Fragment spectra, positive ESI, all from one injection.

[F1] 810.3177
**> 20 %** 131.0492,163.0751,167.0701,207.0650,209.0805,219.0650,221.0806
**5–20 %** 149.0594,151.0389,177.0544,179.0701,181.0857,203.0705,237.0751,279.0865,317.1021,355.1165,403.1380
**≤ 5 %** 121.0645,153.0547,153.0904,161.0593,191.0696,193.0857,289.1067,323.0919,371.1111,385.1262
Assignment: C38H52NO18+; most likely C38H48O18 as [M+NH4]+. No structure assigned. Likely class: Lignan glycosides. (p = 0.98). Observed at 281 s.
Peak formulas, by exact mass: 131.0492 C9H7O+ | 149.0594 C9H9O2+ | 151.0389 C8H7O3+ | 163.0751 C10H11O2+ | 167.0701 C9H11O3+ | 177.0544 C10H9O3+ | 179.0701 C10H11O3+ | 181.0857 C10H13O3+ | 191.0696 C11H11O3+ | 193.0857 C11H13O3+ | 203.0705 C12H11O3+ | 207.0650 C11H11O4+ | 209.0805 C11H13O4+ | 219.0650 C12H11O4+ | 221.0806 C12H13O4+ | 237.0751 C12H13O5+ | 279.0865 C14H15O6+ | 317.1021 C17H17O6+ | 355.1165 C20H19O6+ | 403.1380 C21H23O8+

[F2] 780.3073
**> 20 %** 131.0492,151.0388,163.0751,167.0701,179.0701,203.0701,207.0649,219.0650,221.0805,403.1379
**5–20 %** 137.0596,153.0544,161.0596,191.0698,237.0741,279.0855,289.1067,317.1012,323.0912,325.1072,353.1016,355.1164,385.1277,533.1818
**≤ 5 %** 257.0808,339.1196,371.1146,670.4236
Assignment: C37H50NO17+; most likely C37H46O17 as [M+NH4]+. No structure assigned. Likely class: Lignan glycosides. (p = 0.99). Observed at 280 s.
Peak formulas, by exact mass: 131.0492 C9H7O+ | 137.0596 C8H9O2+ | 151.0388 C8H7O3+ | 153.0544 C8H9O3+ | 161.0596 C10H9O2+ | 163.0751 C10H11O2+ | 167.0701 C9H11O3+ | 179.0701 C10H11O3+ | 191.0698 C11H11O3+ | 203.0701 C12H11O3+ | 207.0649 C11H11O4+ | 219.0650 C12H11O4+ | 221.0805 C12H13O4+ | 257.0808 C15H13O4+ | 279.0855 C14H15O6+ | 289.1067 C16H17O5+ | 317.1012 C17H17O6+ | 323.0912 C19H15O5+ | 325.1072 C19H17O5+ | 353.1016 C20H17O6+ | 355.1164 C20H19O6+ | 371.1146 C20H19O7+ | 385.1277 C21H21O7+ | 403.1379 C21H23O8+

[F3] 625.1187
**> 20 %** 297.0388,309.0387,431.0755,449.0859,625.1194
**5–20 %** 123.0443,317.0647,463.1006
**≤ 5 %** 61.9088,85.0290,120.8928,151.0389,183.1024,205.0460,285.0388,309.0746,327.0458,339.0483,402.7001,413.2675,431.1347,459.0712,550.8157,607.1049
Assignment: C30H25O15+; most likely C30H24O15 as [M+H]+. No structure assigned. Likely class: Flavonoids. (p = 0.81). Observed at 289 s.
Peak formulas, by exact mass: 123.0443 C7H7O2+ | 297.0388 C16H9O6+ | 309.0387 C17H9O6+ | 317.0647 C16H13O7+ | 431.0755 C24H15O8+ | 449.0859 C24H17O9+ | 463.1006 C25H19O9+ | 625.1194 C30H25O15+ precursor

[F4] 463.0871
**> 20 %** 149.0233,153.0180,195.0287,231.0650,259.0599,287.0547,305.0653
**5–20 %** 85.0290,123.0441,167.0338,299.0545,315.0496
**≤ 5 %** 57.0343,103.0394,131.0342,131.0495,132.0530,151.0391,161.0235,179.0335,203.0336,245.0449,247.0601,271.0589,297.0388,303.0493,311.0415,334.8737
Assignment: The ion is C21H19O12+. Likely class: Flavonoids. (p = 1.00). Observed at 269 s.
Peak formulas, by exact mass: 85.0290 C4H5O2+ | 103.0394 C4H7O3+ | 123.0441 C7H7O2+ | 149.0233 C8H5O3+ | 153.0180 C7H5O4+ | 167.0338 C8H7O4+ | 179.0335 C9H7O4+ | 195.0287 C9H7O5+ | 231.0650 C13H11O4+ | 259.0599 C14H11O5+ | 287.0547 C15H11O6+ | 299.0545 C16H11O6+ | 303.0493 C15H11O7+ | 305.0653 C15H13O7+ | 315.0496 C16H11O7+

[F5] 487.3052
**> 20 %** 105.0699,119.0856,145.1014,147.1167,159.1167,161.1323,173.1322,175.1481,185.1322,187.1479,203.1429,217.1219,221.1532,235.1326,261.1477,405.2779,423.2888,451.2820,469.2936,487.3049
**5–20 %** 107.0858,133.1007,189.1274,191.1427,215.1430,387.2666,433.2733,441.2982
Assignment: The ion is C29H43O6+. (p = 1.00). Observed at 282 s.
Peak formulas, by exact mass: 105.0699 C8H9+ | 107.0858 C8H11+ | 119.0856 C9H11+ | 133.1007 C10H13+ | 145.1014 C11H13+ | 147.1167 C11H15+ | 159.1167 C12H15+ | 161.1323 C12H17+ | 173.1322 C13H17+ | 175.1481 C13H19+ | 185.1322 C14H17+ | 187.1479 C14H19+ | 189.1274 C13H17O+ | 191.1427 C13H19O+ | 203.1429 C14H19O+ | 215.1430 C15H19O+ | 217.1219 C14H17O2+ | 221.1532 C14H21O2+ | 235.1326 C14H19O3+ | 261.1477 C16H21O3+ | 387.2666 C28H35O+ | 405.2779 C28H37O2+ (loss of CH6O4) | 423.2888 C28H39O3+ (loss of CH2O2 + H2O) | 433.2733 C29H37O3+ (loss of 3 H2O) | 441.2982 C28H41O4+ (loss of CH2O2) | 469.2936 C29H41O5+ (loss of H2O) | 487.3049 C29H43O6+ precursor

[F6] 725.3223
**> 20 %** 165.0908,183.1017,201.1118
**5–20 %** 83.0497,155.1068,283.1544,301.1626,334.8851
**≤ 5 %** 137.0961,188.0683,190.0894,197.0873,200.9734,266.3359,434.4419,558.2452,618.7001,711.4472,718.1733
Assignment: The ion is C32H53O18+. (p = 0.97). Observed at 274 s.
Peak formulas, by exact mass: 83.0497 C5H7O+ | 155.1068 C9H15O2+ | 165.0908 C10H13O2+ | 183.1017 C10H15O3+ | 201.1118 C10H17O4+ | 283.1544 C15H23O5+

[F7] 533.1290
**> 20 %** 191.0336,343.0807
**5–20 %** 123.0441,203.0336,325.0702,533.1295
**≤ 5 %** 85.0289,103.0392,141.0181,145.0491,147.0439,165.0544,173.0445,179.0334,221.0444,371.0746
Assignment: C25H25O13+; most likely C25H24O13 as [M+H]+. No structure assigned. (p = 0.99). Observed at 273 s.
Peak formulas, by exact mass: 123.0441 C7H7O2+ | 191.0336 C10H7O4+ | 203.0336 C11H7O4+ | 325.0702 C18H13O6+ | 343.0807 C18H15O7+ | 533.1295 C25H25O13+ precursor

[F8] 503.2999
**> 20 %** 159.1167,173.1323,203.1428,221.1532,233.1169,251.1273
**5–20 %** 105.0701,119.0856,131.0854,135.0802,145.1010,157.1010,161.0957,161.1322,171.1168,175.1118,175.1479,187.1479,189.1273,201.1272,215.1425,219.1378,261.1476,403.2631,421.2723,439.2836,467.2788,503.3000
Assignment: The ion is C29H43O7+. (p = 0.99). Observed at 277 s.
Peak formulas, by exact mass: 105.0701 C8H9+ | 119.0856 C9H11+ | 131.0854 C10H11+ | 135.0802 C9H11O+ | 145.1010 C11H13+ | 157.1010 C12H13+ | 159.1167 C12H15+ | 161.0957 C11H13O+ | 161.1322 C12H17+ | 171.1168 C13H15+ | 173.1323 C13H17+ | 175.1118 C12H15O+ | 175.1479 C13H19+ | 187.1479 C14H19+ | 189.1273 C13H17O+ | 201.1272 C14H17O+ | 203.1428 C14H19O+ | 215.1425 C15H19O+ | 219.1378 C14H19O2+ | 221.1532 C14H21O2+ | 233.1169 C14H17O3+ | 251.1273 C14H19O4+ | 261.1476 C16H21O3+ | 403.2631 C28H35O2+ | 421.2723 C28H37O3+ (loss of CH6O4) | 439.2836 C28H39O4+ (loss of CH2O2 + H2O) | 467.2788 C29H39O5+ (loss of 2 H2O) | 503.3000 C29H43O7+ precursor

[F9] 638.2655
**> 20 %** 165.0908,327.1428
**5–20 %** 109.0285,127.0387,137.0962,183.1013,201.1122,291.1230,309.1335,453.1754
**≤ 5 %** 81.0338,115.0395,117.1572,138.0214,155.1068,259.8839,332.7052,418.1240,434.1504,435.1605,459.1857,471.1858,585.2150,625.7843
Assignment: C27H44NO16+; most likely C27H40O16 as [M+NH4]+. No structure assigned. (p = 0.95). Observed at 272 s.
Peak formulas, by exact mass: 109.0285 C6H5O2+ | 127.0387 C6H7O3+ | 137.0962 C9H13O+ | 165.0908 C10H13O2+ | 183.1013 C10H15O3+ | 201.1122 C10H17O4+ | 291.1230 C16H19O5+ | 309.1335 C16H21O6+ | 327.1428 C16H23O7+

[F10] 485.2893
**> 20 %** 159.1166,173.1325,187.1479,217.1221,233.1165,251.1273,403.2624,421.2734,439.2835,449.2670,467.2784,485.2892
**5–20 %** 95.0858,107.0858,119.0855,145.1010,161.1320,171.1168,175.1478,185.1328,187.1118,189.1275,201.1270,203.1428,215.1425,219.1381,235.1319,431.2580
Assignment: The ion is C29H41O6+. (p = 1.00). Observed at 277 s.
Peak formulas, by exact mass: 95.0858 C7H11+ | 107.0858 C8H11+ | 119.0855 C9H11+ | 145.1010 C11H13+ | 159.1166 C12H15+ | 161.1320 C12H17+ | 171.1168 C13H15+ | 173.1325 C13H17+ | 175.1478 C13H19+ | 185.1328 C14H17+ | 187.1118 C13H15O+ | 187.1479 C14H19+ | 189.1275 C13H17O+ | 201.1270 C14H17O+ | 203.1428 C14H19O+ | 215.1425 C15H19O+ | 217.1221 C14H17O2+ | 219.1381 C14H19O2+ | 233.1165 C14H17O3+ | 235.1319 C14H19O3+ | 251.1273 C14H19O4+ | 403.2624 C28H35O2+ (loss of CH6O4) | 421.2734 C28H37O3+ (loss of CH2O2 + H2O) | 431.2580 C29H35O3+ (loss of 3 H2O) | 439.2835 C28H39O4+ (loss of CH2O2) | 449.2670 C29H37O4+ (loss of 2 H2O) | 467.2784 C29H39O5+ (loss of H2O) | 485.2892 C29H41O6+ precursor

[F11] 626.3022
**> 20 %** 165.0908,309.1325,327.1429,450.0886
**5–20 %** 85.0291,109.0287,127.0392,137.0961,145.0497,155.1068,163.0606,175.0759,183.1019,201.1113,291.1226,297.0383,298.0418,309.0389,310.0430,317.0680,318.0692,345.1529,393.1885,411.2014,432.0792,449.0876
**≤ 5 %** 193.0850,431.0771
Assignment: C27H48NO15+; most likely C27H44O15 as [M+NH4]+. No structure assigned. (p = 0.99). Observed at 284 s.
Peak formulas, by exact mass: 85.0291 C4H5O2+ | 109.0287 C6H5O2+ | 127.0392 C6H7O3+ | 137.0961 C9H13O+ | 145.0497 C6H9O4+ | 155.1068 C9H15O2+ | 163.0606 C6H11O5+ | 165.0908 C10H13O2+ | 175.0759 C11H11O2+ | 183.1019 C10H15O3+ | 201.1113 C10H17O4+ | 291.1226 C16H19O5+ | 297.0383 C16H9O6+ | 309.0389 C17H9O6+ | 309.1325 C16H21O6+ | 327.1429 C16H23O7+ | 345.1529 C16H25O8+

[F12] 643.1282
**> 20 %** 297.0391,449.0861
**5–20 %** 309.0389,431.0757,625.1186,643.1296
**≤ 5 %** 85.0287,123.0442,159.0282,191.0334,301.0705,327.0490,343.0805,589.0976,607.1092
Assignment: C30H27O16+; most likely C30H26O16 as [M+H]+. No structure assigned. (p = 0.74). Observed at 279 s.
Peak formulas, by exact mass: 123.0442 C7H7O2+ | 297.0391 C16H9O6+ | 309.0389 C17H9O6+ | 431.0757 C24H15O8+ | 449.0861 C24H17O9+ | 625.1186 C30H25O15+ (loss of H2O) | 643.1296 C30H27O16+ precursor

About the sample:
Organism: Ilex verticillata
Instrument: Orbitrap Fusion
This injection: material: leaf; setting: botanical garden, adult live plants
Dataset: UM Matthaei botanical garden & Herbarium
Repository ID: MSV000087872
